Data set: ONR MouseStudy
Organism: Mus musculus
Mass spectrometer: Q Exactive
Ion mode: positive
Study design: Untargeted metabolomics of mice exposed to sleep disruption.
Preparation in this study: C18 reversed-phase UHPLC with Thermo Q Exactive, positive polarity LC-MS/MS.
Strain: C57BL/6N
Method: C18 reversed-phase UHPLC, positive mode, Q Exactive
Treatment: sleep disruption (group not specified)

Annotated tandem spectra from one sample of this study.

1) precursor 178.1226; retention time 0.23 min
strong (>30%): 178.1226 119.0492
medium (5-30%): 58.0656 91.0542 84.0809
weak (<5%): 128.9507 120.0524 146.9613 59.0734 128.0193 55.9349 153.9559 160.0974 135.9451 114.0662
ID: Ion formula C11H16NO+; adduct and structure open.
Ranked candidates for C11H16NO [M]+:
(3-formylphenyl)methyl-trimethylazanium, C[N+](C)(C)Cc1cccc(C=O)c1: 0.34
(2-formylphenyl)methyl-trimethylazanium, C[N+](C)(C)Cc1ccccc1C=O: 0.27
trimethyl(phenacyl)azanium, C[N+](C)(C)CC(=O)c1ccccc1: 0.16
(4-formylphenyl)methyl-trimethylazanium, C[N+](C)(C)Cc1ccc(C=O)cc1: 0.04
something else: 0.19
Annotated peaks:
58.0656 C3H8N+
84.0809 C5H10N+ (loss of C6H6O)
91.0542 C7H7+ (loss of C4H9NO)
119.0492 C8H7O+ (loss of C3H9N)
178.1226 C11H16NO+ (precursor)

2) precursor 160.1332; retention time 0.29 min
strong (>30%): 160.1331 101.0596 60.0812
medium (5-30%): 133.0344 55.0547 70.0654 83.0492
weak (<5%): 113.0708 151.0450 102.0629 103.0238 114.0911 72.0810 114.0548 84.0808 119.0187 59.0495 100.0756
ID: Ion formula C8H18NO2+; adduct and structure open.
Annotated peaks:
55.0547 C4H7+
60.0812 C3H10N+
70.0654 C4H8N+ (loss of C4H10O2)
72.0810 C4H10N+ (loss of C4H8O2)
83.0492 C5H7O+ (loss of C3H11NO)
84.0808 C5H10N+ (loss of C3H8O2)
101.0596 C5H9O2+ (loss of C3H9N)
114.0911 C6H12NO+ (loss of C2H6O)
160.1331 C8H18NO2+ (precursor)

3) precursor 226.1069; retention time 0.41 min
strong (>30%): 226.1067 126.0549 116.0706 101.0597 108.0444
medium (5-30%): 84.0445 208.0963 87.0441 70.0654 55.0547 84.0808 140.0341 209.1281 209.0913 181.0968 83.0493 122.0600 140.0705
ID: C11H16NO4+; most likely C11H15NO4 as [M+H]+. No structure assigned.
Annotated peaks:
55.0547 C4H7+
70.0654 C4H8N+
83.0493 C5H7O+
84.0445 C4H6NO+
84.0808 C5H10N+
87.0441 C4H7O2+
101.0597 C5H9O2+
108.0444 C6H6NO+
116.0706 C5H10NO2+
122.0600 C7H8NO+
126.0549 C6H8NO2+
140.0341 C6H6NO3+ (loss of C5H10O)
140.0705 C7H10NO2+ (loss of C4H6O2)
208.0963 C11H14NO3+ (loss of H2O)
226.1067 C11H16NO4+ (precursor)

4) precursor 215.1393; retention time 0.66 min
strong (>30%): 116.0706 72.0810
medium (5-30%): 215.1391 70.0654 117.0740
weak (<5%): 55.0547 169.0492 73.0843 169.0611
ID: [M+H]+ of Valylproline (C10H18N2O3); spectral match. CC(C)C(N)C(=O)N1CCCC1C(=O)O. Class: Carboxylic acids and derivatives.
Annotated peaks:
55.0547 C4H7+
70.0654 C4H8N+ pyrrolinium (proline/pyrrolidine immonium)
72.0810 C4H10N+ valine immonium
116.0706 C5H10NO2+ (*N1CCCC1C(=O)O)
215.1391 C10H19N2O3+ (precursor)

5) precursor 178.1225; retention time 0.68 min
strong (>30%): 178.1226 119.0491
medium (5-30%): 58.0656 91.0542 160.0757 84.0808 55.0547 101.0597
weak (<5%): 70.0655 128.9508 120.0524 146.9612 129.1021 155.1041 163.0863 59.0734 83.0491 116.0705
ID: Ion formula C11H16NO+; adduct and structure open.
Ranked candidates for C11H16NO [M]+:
(2-formylphenyl)methyl-trimethylazanium, C[N+](C)(C)Cc1ccccc1C=O: 0.40
trimethyl(phenacyl)azanium, C[N+](C)(C)CC(=O)c1ccccc1: 0.23
something else: 0.37
Annotated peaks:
55.0547 C4H7+
58.0656 C3H8N+
70.0655 C4H8N+
84.0808 C5H10N+ (loss of C6H6O)
91.0542 C7H7+ (loss of C4H9NO)
119.0491 C8H7O+ (loss of C3H9N)
178.1226 C11H16NO+ (precursor)

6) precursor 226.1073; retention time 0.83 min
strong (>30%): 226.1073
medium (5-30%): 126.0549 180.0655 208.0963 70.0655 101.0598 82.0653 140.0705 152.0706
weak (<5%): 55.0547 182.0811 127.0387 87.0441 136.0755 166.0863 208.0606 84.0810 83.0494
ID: C11H16NO4+; most likely C11H15NO4 as [M+H]+. No structure assigned.
Ranked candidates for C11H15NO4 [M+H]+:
5-(3-hydroxy-2-methyl-4-oxo-1-pyridinyl)pentanoic acid, Cc1c(O)c(=O)ccn1CCCCC(=O)O: 0.04
Cc1cc(O)cc(=O)n1CCCCC(=O)O (in silico): 0.04
4-(3,4-dimethyl-2,5-dioxopyrrol-1-yl)pentanoic acid, CC1=C(C)C(=O)N(C(C)CCC(=O)O)C1=O: 0.03
something else: 0.89
Annotated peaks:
55.0547 C4H7+
70.0655 C4H8N+
82.0653 C5H8N+
83.0494 C5H7O+
84.0810 C5H10N+
87.0441 C4H7O2+
101.0598 C5H9O2+
126.0549 C6H8NO2+
127.0387 C6H7O3+ (loss of C5H9NO)
136.0755 C8H10NO+ (loss of C3H6O3)
140.0705 C7H10NO2+ (loss of C4H6O2)
152.0706 C8H10NO2+ (loss of C3H6O2)
166.0863 C9H12NO2+ (loss of C2H4O2)
180.0655 C9H10NO3+ (loss of C2H6O)
182.0811 C9H12NO3+ (loss of C2H4O)
208.0963 C11H14NO3+ (loss of H2O)
226.1073 C11H16NO4+ (precursor)

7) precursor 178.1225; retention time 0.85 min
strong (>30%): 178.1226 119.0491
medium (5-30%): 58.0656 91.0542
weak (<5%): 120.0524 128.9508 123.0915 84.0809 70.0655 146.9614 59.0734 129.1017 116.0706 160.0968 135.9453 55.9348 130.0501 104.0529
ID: Ion formula C11H16NO+; adduct and structure open.
Ranked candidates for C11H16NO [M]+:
(2-formylphenyl)methyl-trimethylazanium, C[N+](C)(C)Cc1ccccc1C=O: 0.38
(3-formylphenyl)methyl-trimethylazanium, C[N+](C)(C)Cc1cccc(C=O)c1: 0.18
trimethyl(phenacyl)azanium, C[N+](C)(C)CC(=O)c1ccccc1: 0.08
(4-formylphenyl)methyl-trimethylazanium, C[N+](C)(C)Cc1ccc(C=O)cc1: 0.05
something else: 0.31
Annotated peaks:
58.0656 C3H8N+
70.0655 C4H8N+
84.0809 C5H10N+ (loss of C6H6O)
91.0542 C7H7+ (loss of C4H9NO)
119.0491 C8H7O+ (loss of C3H9N)
178.1226 C11H16NO+ (precursor)

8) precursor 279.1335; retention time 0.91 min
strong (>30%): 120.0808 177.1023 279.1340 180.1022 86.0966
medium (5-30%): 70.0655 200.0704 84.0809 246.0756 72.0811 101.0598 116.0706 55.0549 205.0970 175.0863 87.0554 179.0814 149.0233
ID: C14H19N2O4+; most likely C14H18N2O4 as [M+H]+. No structure assigned. Class: Carboxylic acids and derivatives.
Annotated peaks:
55.0549 C4H7+
70.0655 C4H8N+
72.0811 C4H10N+
84.0809 C5H10N+
86.0966 C5H12N+
87.0554 C3H7N2O+
101.0598 C5H9O2+
116.0706 C5H10NO2+
120.0808 C8H10N+
149.0233 C8H5O3+
175.0863 C10H11N2O+
177.1023 C10H13N2O+
179.0814 C9H11N2O2+
180.1022 C10H14NO2+ (loss of C4H5NO2)
200.0704 C12H10NO2+ (loss of C2H9NO2)
205.0970 C11H13N2O2+ (loss of C3H6O2)
279.1340 C14H19N2O4+ (precursor)

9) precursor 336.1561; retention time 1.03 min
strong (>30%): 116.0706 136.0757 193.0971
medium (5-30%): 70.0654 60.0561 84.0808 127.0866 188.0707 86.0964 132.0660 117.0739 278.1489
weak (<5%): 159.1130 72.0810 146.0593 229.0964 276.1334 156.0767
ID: C16H22N3O5+; most likely C16H21N3O5 as [M+H]+. No structure assigned. Class: Carboxylic acids and derivatives.
Ranked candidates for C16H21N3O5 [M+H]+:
Gly-Tyr-Pro, NCC(=O)NC(Cc1ccc(O)cc1)C(=O)N1CCCC1C(=O)O: 0.48
something else: 0.52
Annotated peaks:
70.0654 C4H8N+
72.0810 C4H10N+
84.0808 C5H10N+
86.0964 C5H12N+
116.0706 C5H10NO2+
127.0866 C6H11N2O+
132.0660 C5H10NO3+
136.0757 C8H10NO+
146.0593 C9H8NO+
159.1130 C7H15N2O2+
188.0707 C11H10NO2+
193.0971 C10H13N2O2+
229.0964 C13H13N2O2+
276.1334 C14H18N3O3+ (loss of C2H4O2)
278.1489 C14H20N3O3+ (loss of C2H2O2)

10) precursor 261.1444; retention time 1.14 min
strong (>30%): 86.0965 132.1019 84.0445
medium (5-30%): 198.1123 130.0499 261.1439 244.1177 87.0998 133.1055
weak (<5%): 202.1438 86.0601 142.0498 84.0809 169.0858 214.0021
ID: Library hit: gamma-Glutamylleucine; C11H20N2O5; [M+H]+; CC(C)CC(NC(=O)CCC(N)C(=O)O)C(=O)O. Regioisomers cannot be ruled out by MS2. Class: Carboxylic acids and derivatives.
Annotated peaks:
84.0445 C4H6NO+
86.0601 C4H8NO+
86.0965 C5H12N+
130.0499 C5H8NO3+
132.1019 C6H14NO2+
142.0498 C6H8NO3+
169.0858 C9H13O3+ (loss of C2H8N2O2)
198.1123 C10H16NO3+ (loss of CH5NO2)
244.1177 C11H18NO5+ (loss of NH3)
261.1439 C11H21N2O5+ (precursor)

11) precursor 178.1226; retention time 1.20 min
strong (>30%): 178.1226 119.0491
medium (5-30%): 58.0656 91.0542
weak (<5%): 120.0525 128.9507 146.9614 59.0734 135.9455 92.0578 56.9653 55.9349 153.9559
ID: Ion formula C11H16NO+; adduct and structure open. Class: Benzene and substituted derivatives.
Ranked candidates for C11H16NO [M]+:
(3-formylphenyl)methyl-trimethylazanium, C[N+](C)(C)Cc1cccc(C=O)c1: 0.34
(2-formylphenyl)methyl-trimethylazanium, C[N+](C)(C)Cc1ccccc1C=O: 0.27
trimethyl(phenacyl)azanium, C[N+](C)(C)CC(=O)c1ccccc1: 0.16
(4-formylphenyl)methyl-trimethylazanium, C[N+](C)(C)Cc1ccc(C=O)cc1: 0.04
something else: 0.19
Annotated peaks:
58.0656 C3H8N+
91.0542 C7H7+ (loss of C4H9NO)
119.0491 C8H7O+ (loss of C3H9N)
178.1226 C11H16NO+ (precursor)

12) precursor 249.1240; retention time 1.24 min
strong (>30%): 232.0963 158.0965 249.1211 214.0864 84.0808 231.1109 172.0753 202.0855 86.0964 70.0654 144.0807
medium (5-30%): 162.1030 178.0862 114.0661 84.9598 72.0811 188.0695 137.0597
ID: Unassigned.
